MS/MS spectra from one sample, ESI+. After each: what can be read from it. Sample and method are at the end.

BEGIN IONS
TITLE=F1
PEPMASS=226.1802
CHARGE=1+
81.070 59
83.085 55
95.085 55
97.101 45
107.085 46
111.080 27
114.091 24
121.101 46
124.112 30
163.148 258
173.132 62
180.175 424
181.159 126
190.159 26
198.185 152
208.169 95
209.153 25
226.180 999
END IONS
The ion is C13H24NO2+. (p = 0.99). Eluted at 6.4 min.
Annotated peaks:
226.180: precursor
209.153: C13H21O2+ loss of NH3
208.169: C13H22NO+ loss of H2O
198.185: C12H24NO+ loss of CO
190.159: C13H20N+ loss of 2 H2O
181.159: C12H21O+ loss of CH3NO
180.175: C12H22N+ loss of CH2O2
173.132: C13H17+ loss of 2 H2O + NH3
163.148: C12H19+ loss of CH5NO2
124.112: C8H14N+
121.101: C9H13+
114.091: C6H12NO+
111.080: C7H11O+
107.085: C8H11+
97.101: C7H13+
95.085: C7H11+
83.085: C6H11+
81.070: C6H9+

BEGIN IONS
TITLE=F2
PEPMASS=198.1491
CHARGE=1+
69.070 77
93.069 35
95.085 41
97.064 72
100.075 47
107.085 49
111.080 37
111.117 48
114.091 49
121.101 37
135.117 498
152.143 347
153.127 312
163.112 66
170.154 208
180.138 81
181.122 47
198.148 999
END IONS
The ion is C11H20NO2+. (p = 1.00). Eluted at 5.0 min.
Annotated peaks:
198.148: precursor
181.122: C11H17O2+ loss of NH3
180.138: C11H18NO+ loss of H2O
170.154: C10H20NO+ loss of CO
163.112: C11H15O+ loss of H2O + NH3
153.127: C10H17O+ loss of CH3NO
152.143: C10H18N+ loss of CH2O2
135.117: C10H15+ loss of CH5NO2
121.101: C9H13+ loss of C2H7NO2
114.091: C6H12NO+ loss of C5H8O
111.117: C8H15+ loss of C3H5NO2
111.080: C7H11O+ loss of C4H9NO
107.085: C8H11+ loss of C3H9NO2
100.075: C5H10NO+ loss of C6H10O
97.064: C6H9O+
95.085: C7H11+
93.069: C7H9+
69.070: C5H9+

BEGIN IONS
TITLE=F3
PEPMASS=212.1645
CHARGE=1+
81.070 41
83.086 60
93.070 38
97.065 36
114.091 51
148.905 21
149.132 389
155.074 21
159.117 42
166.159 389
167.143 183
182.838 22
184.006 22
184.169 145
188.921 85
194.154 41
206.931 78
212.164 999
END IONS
The ion is C12H22NO2+. (p = 1.00). Eluted at 5.8 min.
Annotated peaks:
212.164: precursor
194.154: C12H20NO+ loss of H2O
184.169: C11H22NO+ loss of CO
167.143: C11H19O+ loss of CH3NO
166.159: C11H20N+ loss of CH2O2
159.117: C12H15+ loss of 2 H2O + NH3
149.132: C11H17+ loss of CH5NO2
114.091: C6H12NO+ loss of C6H10O
97.065: C6H9O+
93.070: C7H9+
83.086: C6H11+
81.070: C6H9+

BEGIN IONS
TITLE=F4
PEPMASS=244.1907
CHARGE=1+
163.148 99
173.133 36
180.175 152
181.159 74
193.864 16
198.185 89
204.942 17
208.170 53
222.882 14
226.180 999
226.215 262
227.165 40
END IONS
Ion C13H26NO3+, likely [M+H]+ of C13H25NO3; structure open. (p = 0.98). Eluted at 6.4 min.
Chance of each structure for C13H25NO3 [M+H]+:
0.08 13-amino-13-oxotridecanoic acid, NC(=O)CCCCCCCCCCCC(=O)O (in silico)
0.05 N-Undecanoylglycine, CCCCCCCCCCC(=O)NCC(=O)O
0.04 NCCCC(=O)CCCCCCCCC(=O)O (in silico)
0.83 something else
Annotated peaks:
226.180: C13H24NO2+ loss of H2O
198.185: C12H24NO+ loss of CH2O2
181.159: C12H21O+ loss of CH5NO2
180.175: C12H22N+ loss of CH2O2 + H2O
163.148: C12H19+ loss of CH7NO3

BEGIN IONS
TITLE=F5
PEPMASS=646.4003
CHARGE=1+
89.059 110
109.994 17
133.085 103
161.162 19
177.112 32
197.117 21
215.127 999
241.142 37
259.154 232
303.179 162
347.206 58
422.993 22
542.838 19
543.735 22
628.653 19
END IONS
Ion C29H60NO14+, likely [M+NH4]+ of C29H56O14; structure open. (p = 0.97). Eluted at 6.1 min.
Chance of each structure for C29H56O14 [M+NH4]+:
0.16 O=C(O)CCCCCCCC(=O)OCCOCCOCCOCCOCCOCCOCCOCCOCCOCCO (in silico)
0.84 something else
Annotated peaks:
347.206: C17H31O7+
303.179: C15H27O6+
259.154: C13H23O5+
215.127: C11H19O4+
133.085: C6H13O3+
89.059: C4H9O2+

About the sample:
Instrument: LTQ Orbitrap Elite
Study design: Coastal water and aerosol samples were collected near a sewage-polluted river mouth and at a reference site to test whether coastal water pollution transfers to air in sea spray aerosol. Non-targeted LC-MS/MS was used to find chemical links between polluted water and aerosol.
Run type: blank
Project: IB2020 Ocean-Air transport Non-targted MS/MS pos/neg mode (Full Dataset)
